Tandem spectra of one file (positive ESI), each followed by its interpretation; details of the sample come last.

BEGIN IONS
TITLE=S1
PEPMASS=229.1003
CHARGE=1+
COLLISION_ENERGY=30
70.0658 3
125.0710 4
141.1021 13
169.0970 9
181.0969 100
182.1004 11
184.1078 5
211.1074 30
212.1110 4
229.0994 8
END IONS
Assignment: C10H17N2O2S+; most likely C10H16N2O2S as [M+H]+. No structure assigned. Likely class: Carboxylic acids and derivatives. Estimated probability 0.99. Retention time: 3.3 min.
Structure candidates for C10H16N2O2S [M+H]+, most likely first: cyclo(methionylpropyl), CSCCC1NC(=O)C2CCCN2C1=O, p=0.31; none of these, p=0.69
Peaks: 125.0710 C6H9N2O+ (C4H8OS lost); 141.1021 C7H13N2O+ (C3H4OS lost); 169.0970 C8H13N2O2+ (C2H4S lost); 181.0969 C9H13N2O2+ (CH4S lost); 229.0994 C10H17N2O2S+ precursor

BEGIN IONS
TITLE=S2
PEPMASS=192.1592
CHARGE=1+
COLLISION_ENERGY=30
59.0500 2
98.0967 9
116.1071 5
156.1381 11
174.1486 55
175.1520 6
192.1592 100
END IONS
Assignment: C9H21NO3, seen as [M+H]+. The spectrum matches Triisopropanolamine, CC(O)CN(CC(C)O)CC(C)O (MSI level 2). Regioisomers cannot be ruled out by MS2. Retention time: 3.3 min.
Peaks: 59.0500 C3H7O+ (C6H15NO2 lost); 98.0967 C6H12N+ (C3H10O3 lost); 116.1071 C6H14NO+ (C3H8O2 lost); 156.1381 C9H18NO+ (2 H2O lost); 174.1486 C9H20NO2+ (H2O lost); 192.1592 C9H22NO3+ precursor

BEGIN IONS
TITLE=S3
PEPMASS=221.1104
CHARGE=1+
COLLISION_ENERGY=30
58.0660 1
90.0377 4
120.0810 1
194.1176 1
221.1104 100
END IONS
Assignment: Best structure, with high confidence: Xylazine, Cc1cccc(C)c1NC1=NCCCS1 (C12H16N2S, [M+H]+). Likely class: Benzene and substituted derivatives. Estimated probability 0.93. Retention time: 3.3 min.
Structure candidates for C12H16N2S [M+H]+, most likely first: Xylazine, Cc1cccc(C)c1NC1=NCCCS1, p=0.93; none of these, p=0.07
Peaks: 58.0660 C3H8N+ (C9H9NS lost); 90.0377 C3H8NS+ (C9H9N lost); 120.0810 C8H10N+ (piece *Nc1c(C)cccc1C); 221.1104 C12H17N2S+ precursor

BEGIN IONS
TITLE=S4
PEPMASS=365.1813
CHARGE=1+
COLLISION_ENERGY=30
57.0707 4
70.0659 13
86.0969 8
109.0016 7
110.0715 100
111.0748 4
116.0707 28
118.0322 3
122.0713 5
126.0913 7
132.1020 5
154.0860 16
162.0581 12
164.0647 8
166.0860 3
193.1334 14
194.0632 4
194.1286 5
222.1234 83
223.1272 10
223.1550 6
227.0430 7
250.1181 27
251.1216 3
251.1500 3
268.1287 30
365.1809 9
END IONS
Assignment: C17H25N4O5+; most likely C17H24N4O5 as [M+H]+. No structure assigned. Likely class: Carboxylic acids and derivatives. Estimated probability 0.91. Retention time: 3.4 min.
Peaks: 70.0659 C4H8N+; 86.0969 C5H12N+; 110.0715 C5H8N3+; 116.0707 C5H10NO2+; 122.0713 C6H8N3+; 126.0913 C7H12NO+; 132.1020 C6H14NO2+; 154.0860 C8H12NO2+; 193.1334 C11H17N2O+ (C6H8N2O4 lost); 194.1286 C10H16N3O+ (C7H9NO4 lost); 222.1234 C11H16N3O2+ (C6H9NO3 lost); 250.1181 C12H16N3O3+ (C5H9NO2 lost); 268.1287 C12H18N3O4+ (C5H7NO lost); 365.1809 C17H25N4O5+ precursor

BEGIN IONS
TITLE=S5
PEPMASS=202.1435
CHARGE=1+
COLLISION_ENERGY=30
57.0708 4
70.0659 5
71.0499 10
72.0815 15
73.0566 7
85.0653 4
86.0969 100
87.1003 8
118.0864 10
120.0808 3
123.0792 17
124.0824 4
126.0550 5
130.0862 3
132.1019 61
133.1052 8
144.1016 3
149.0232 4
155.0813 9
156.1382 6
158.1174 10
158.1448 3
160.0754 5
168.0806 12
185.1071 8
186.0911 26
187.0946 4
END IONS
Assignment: C10H20NO3+; most likely C10H19NO3 as [M+H]+. No structure assigned. Likely class: Carboxylic acids and derivatives. Estimated probability 0.96. Retention time: 3.4 min.
Peaks: 57.0708 C4H9+ (C6H11NO3 lost); 70.0659 C4H8N+ (C6H12O3 lost); 71.0499 C4H7O+ (C6H13NO2 lost); 72.0815 C4H10N+ (C6H10O3 lost); 85.0653 C5H9O+ (C5H11NO2 lost); 86.0969 C5H12N+ (C5H8O3 lost); 118.0864 C5H12NO2+ (C5H8O lost); 132.1019 C6H14NO2+ (C4H6O lost); 156.1382 C9H18NO+ (CH2O2 lost); 158.1174 C8H16NO2+ (C2H4O lost)

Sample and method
Organism: Mus musculus gut microbiota
MS platform: Thermo Q Exactive Orbitrap
Study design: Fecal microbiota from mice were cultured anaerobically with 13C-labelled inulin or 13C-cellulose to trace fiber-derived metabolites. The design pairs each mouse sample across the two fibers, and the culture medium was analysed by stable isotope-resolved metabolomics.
Run details: method: HILIC positive mode; treatment: 13C-cellulose; material: culture medium of fecal microbiota; time: 24 h; dose: 4 g/L
Study: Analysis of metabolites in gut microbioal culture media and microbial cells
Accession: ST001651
